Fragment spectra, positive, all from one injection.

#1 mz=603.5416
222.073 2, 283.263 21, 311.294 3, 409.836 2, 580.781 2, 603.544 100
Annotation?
Unassigned. Retention time: 11.2 min.

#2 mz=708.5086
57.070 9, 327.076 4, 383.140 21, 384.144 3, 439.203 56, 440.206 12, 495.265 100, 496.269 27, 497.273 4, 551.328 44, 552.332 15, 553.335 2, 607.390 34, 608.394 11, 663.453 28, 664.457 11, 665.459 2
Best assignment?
Unknown. Retention time: 11.2 min.

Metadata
Source given for the study: built environment
Acquired on: Q Exactive
Setting: research building
Extract: 50% ethanol
Surface location: floor_lab
Material: linoleum surface swab
Method: C18 positive ESI Q Exactive Plus
Dataset: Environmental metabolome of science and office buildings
